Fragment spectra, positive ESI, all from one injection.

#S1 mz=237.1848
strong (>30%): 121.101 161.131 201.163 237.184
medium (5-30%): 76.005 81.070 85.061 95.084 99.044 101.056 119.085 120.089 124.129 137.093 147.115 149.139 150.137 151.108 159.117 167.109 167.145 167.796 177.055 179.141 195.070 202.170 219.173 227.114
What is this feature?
Ion formula C15H25O2+; adduct and structure open. tR 319 s.
Annotated peaks: 237.184: precursor; 219.173: C15H23O+; 201.163: C15H21+; 161.131: C12H17+; 159.117: C12H15+; 121.101: C9H13+; 119.085: C9H11+; 99.044: C5H7O2+; 95.084: C7H11+; 81.070: C6H9+

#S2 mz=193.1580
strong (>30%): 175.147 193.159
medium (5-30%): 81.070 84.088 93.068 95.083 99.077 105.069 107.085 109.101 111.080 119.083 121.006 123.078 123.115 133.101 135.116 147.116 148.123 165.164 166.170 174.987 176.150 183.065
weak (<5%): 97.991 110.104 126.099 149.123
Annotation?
Ion formula C13H21O+; adduct and structure open. tR 353 s.
Chance of each structure for C13H20O [M+H]+: 8-methyl-10-methylidene-12-oxatricyclo[6.3.1.01,5]dodecane, C=C1CC2(C)CCC3CCCC3(C1)O2: 14%; Cycloionone, CC1=CC=C2C(C)(C)CCCC2(C)O1: 12%; Isospirene, CC1=CCC(C)C(C)C12C=CC(C)O2: 5%; none of these: 69%
Annotated peaks: 193.159: precursor; 175.147: C13H19+; 165.164: C12H21+; 147.116: C11H15+; 135.116: C10H15+; 133.101: C10H13+; 111.080: C7H11O+; 109.101: C8H13+; 107.085: C8H11+; 105.069: C8H9+; 81.070: C6H9+

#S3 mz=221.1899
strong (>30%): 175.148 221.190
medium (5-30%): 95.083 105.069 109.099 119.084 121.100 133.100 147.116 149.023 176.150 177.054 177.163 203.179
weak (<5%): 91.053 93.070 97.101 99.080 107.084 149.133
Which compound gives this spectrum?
Ion formula C15H25O+; adduct and structure open. tR 355 s.
Annotated peaks: 221.190: precursor; 203.179: C15H23+; 177.163: C13H21+; 175.148: C13H19+; 149.133: C11H17+; 147.116: C11H15+; 133.100: C10H13+; 121.100: C9H13+; 119.084: C9H11+; 107.084: C8H11+; 105.069: C8H9+; 99.080: C6H11O+; 97.101: C7H13+; 93.070: C7H9+; 91.053: C7H7+

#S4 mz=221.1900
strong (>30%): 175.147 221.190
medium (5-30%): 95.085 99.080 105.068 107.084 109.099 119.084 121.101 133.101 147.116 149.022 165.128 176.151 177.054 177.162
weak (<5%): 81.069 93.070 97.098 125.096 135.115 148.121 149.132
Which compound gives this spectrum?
Ion formula C15H25O+; adduct and structure open. tR 356 s.
Annotated peaks: 221.190: precursor; 177.162: C13H21+; 175.147: C13H19+; 165.128: C11H17O+; 149.132: C11H17+; 147.116: C11H15+; 135.115: C10H15+; 133.101: C10H13+; 125.096: C8H13O+; 121.101: C9H13+; 119.084: C9H11+; 107.084: C8H11+; 99.080: C6H11O+; 95.085: C7H11+; 93.070: C7H9+; 81.069: C6H9+

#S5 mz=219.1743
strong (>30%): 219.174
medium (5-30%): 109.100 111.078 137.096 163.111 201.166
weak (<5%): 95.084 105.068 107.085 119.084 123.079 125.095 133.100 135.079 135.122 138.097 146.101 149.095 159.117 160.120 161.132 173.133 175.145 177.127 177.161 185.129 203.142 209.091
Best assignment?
Ion formula C15H23O+; adduct and structure open. tR 362 s.
Chance of each structure for C15H22O [M+H]+: alpha-Cyperone, C=C(C)C1C=C2C(C)C(=O)CCC2(C)CC1: 32%; Nootkatone, C=C(C)C1CCC2=CC(=O)CC(C)C2(C)C1: 14%; C=C(C)C1CCC2(C)C(=CC(=O)CC2C)C1: 4%; none of these: 50%
Annotated peaks: 219.174: precursor; 203.142: C14H19O+; 177.127: C12H17O+; 173.133: C13H17+; 163.111: C11H15O+; 161.132: C12H17+; 159.117: C12H15+; 149.095: C10H13O+; 137.096: C9H13O+; 133.100: C10H13+; 125.095: C8H13O+; 123.079: C8H11O+; 119.084: C9H11+; 109.100: C8H13+; 107.085: C8H11+; 105.068: C8H9+

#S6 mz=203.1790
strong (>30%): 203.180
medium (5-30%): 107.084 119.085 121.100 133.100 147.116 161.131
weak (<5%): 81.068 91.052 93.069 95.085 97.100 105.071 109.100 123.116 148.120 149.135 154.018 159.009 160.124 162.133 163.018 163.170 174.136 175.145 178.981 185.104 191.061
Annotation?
Ion formula C15H23+; adduct and structure open. tR 370 s.
Annotated peaks: 203.180: precursor; 147.116: C11H15+; 123.116: C9H15+; 121.100: C9H13+; 119.085: C9H11+; 109.100: C8H13+; 105.071: C8H9+; 97.100: C7H13+; 95.085: C7H11+; 93.069: C7H9+

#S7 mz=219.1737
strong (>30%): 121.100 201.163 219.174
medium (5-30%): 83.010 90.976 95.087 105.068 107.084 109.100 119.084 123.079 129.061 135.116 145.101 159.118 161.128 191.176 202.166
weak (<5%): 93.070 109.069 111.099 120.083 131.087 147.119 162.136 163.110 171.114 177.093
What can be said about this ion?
Formula only (level 4): ion C15H23O+; adduct uncertain. tR 377 s.
Annotated peaks: 219.174: precursor; 201.163: C15H21+; 163.110: C11H15O+; 145.101: C11H13+; 135.116: C10H15+; 131.087: C10H11+; 123.079: C8H11O+; 121.100: C9H13+; 119.084: C9H11+; 109.100: C8H13+; 105.068: C8H9+; 95.087: C7H11+; 93.070: C7H9+

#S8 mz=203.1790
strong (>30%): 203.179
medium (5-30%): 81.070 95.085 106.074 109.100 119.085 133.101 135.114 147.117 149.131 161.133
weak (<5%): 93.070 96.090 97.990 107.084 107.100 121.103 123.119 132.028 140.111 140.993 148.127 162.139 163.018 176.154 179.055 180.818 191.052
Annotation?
Ion formula C15H23+; adduct and structure open. tR 381 s.
Chance of each structure for C15H24O [M+H-H2O]+: b-Caryophyllene oxide, C=C1CCC2OC2(C)CCC2C1CC2(C)C: 25%; none of these: 75%
Annotated peaks: 203.179: precursor; 161.133: C12H17+; 147.117: C11H15+; 133.101: C10H13+; 119.085: C9H11+; 109.100: C8H13+; 107.084: C8H11+; 95.085: C7H11+; 93.070: C7H9+; 81.070: C6H9+

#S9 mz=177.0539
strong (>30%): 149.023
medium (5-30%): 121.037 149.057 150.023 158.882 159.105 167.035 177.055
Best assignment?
Ion formula C10H9O3+; adduct and structure open. tR 394 s.
Chance of each structure for C10H10O4 [M+H-H2O]+: Monoethyl phthalate, CCOC(=O)c1ccccc1C(=O)O: 18%; none of these: 82%
Annotated peaks: 177.055: precursor; 149.023: C8H5O3+

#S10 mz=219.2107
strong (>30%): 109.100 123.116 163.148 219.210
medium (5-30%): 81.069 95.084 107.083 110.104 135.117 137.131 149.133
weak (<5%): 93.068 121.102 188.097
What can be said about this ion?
Ion formula C16H27+; adduct and structure open. tR 406 s.
Annotated peaks: 219.210: precursor; 163.148: C12H19+; 149.133: C11H17+; 137.131: C10H17+; 135.117: C10H15+; 123.116: C9H15+; 121.102: C9H13+; 109.100: C8H13+; 81.069: C6H9+

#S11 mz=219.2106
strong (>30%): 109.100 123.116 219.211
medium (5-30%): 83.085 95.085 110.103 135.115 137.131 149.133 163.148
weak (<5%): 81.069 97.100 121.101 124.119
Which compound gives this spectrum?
Ion formula C16H27+; adduct and structure open. tR 408 s.
Annotated peaks: 219.211: precursor; 163.148: C12H19+; 149.133: C11H17+; 137.131: C10H17+; 123.116: C9H15+; 121.101: C9H13+; 109.100: C8H13+; 97.100: C7H13+; 95.085: C7H11+; 83.085: C6H11+; 81.069: C6H9+

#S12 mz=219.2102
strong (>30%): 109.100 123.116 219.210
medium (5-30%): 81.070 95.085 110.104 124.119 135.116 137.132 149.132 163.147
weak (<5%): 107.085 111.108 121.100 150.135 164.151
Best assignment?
Ion formula C16H27+; adduct and structure open. tR 416 s.
Annotated peaks: 219.210: precursor; 163.147: C12H19+; 149.132: C11H17+; 137.132: C10H17+; 135.116: C10H15+; 123.116: C9H15+; 121.100: C9H13+; 109.100: C8H13+; 107.085: C8H11+; 95.085: C7H11+; 81.070: C6H9+

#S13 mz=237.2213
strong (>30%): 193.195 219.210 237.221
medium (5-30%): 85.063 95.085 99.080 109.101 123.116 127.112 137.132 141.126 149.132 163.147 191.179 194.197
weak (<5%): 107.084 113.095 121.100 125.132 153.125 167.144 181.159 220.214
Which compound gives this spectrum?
Ion formula C16H29O+; adduct and structure open. tR 427 s.
Annotated peaks: 237.221: precursor; 219.210: C16H27+; 193.195: C14H25+; 191.179: C14H23+; 181.159: C12H21O+; 167.144: C11H19O+; 163.147: C12H19+; 149.132: C11H17+; 137.132: C10H17+; 127.112: C8H15O+; 125.132: C9H17+; 123.116: C9H15+; 113.095: C7H13O+; 109.101: C8H13+; 107.084: C8H11+; 99.080: C6H11O+; 95.085: C7H11+; 85.063: C5H9O+

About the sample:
Organism listed for the study: Homo sapiens
Mass spectrometer: maXis
Method: UPLC-Q-TOF maXis positive mode
Material: personal beauty product
Data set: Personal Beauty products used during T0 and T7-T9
